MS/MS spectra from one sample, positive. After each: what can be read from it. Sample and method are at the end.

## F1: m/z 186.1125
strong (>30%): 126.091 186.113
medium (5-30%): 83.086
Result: Ion formula C9H16NO3+; adduct and structure open. Eluted at 2.7 min.
Annotated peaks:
83.086 C6H11+
126.091 C7H12NO+
186.113 C9H16NO3+ (precursor)

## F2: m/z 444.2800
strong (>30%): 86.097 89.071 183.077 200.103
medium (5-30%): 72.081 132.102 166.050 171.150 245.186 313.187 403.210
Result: Ion C20H38N5O6+, likely [M+H]+ of C20H37N5O6; structure open. Eluted at 2.6 min.
Annotated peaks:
72.081 C4H10N+
86.097 C5H12N+
89.071 C3H9N2O+
132.102 C6H14NO2+
166.050 C8H8NO3+
171.150 C9H19N2O+
183.077 C8H11N2O3+
200.103 C8H14N3O3+
245.186 C12H25N2O3+
313.187 C14H25N4O4+
Ranked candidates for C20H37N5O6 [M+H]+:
CC(C)CC(NC(=O)C(CC(C)C)NC(=O)C(CCC(N)=O)NC(=O)C(C)N)C(=O)O (in silico), p=0.07
CCC(C)C(NC(=O)C(CC(C)C)NC(=O)C(CCC(N)=O)NC(=O)C(C)N)C(=O)O (in silico), p=0.03
something else, p=0.90

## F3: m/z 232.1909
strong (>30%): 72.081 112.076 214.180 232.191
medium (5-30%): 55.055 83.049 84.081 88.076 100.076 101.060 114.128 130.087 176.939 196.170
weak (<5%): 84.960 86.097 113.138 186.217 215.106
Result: Ion C12H26NO3+, likely [M+H]+ of C12H25NO3; structure open. Eluted at 2.7 min.
Annotated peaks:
55.055 C4H7+
72.081 C4H10N+
83.049 C5H7O+
84.081 C5H10N+
86.097 C5H12N+
88.076 C4H10NO+
100.076 C5H10NO+
101.060 C5H9O2+
112.076 C6H10NO+
114.128 C7H16N+
130.087 C6H12NO2+
196.170 C12H22NO+
214.180 C12H24NO2+
232.191 C12H26NO3+ (precursor)

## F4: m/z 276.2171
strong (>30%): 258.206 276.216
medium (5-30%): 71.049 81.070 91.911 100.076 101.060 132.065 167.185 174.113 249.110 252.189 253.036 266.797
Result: Ion formula C14H30NO4+; adduct and structure open. Eluted at 2.7 min.
Annotated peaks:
71.049 C4H7O+
81.070 C6H9+
100.076 C5H10NO+
101.060 C5H9O2+
132.065 C5H10NO3+
174.113 C8H16NO3+
258.206 C14H28NO3+
276.216 C14H30NO4+ (precursor)

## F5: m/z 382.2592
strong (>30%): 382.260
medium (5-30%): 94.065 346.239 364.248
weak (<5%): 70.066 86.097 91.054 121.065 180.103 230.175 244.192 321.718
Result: Ion C21H36NO5+, likely [M+H]+ of C21H35NO5; structure open. Eluted at 2.7 min.
Annotated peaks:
70.066 C4H8N+
86.097 C5H12N+
91.054 C7H7+
94.065 C6H8N+
121.065 C8H9O+
180.103 C10H14NO2+
230.175 C12H24NO3+
244.192 C13H26NO3+
346.239 C21H32NO3+
364.248 C21H34NO4+
382.260 C21H36NO5+ (precursor)

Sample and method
Species: Rattus norvegicus
Acquired on: Q Exactive
Preparation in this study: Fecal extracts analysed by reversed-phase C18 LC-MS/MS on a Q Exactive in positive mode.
Material: feces
Treatment: prebiotic diet
Setting: normal light-dark cycle
Title: ONR Primary - Rat - fecal
Repository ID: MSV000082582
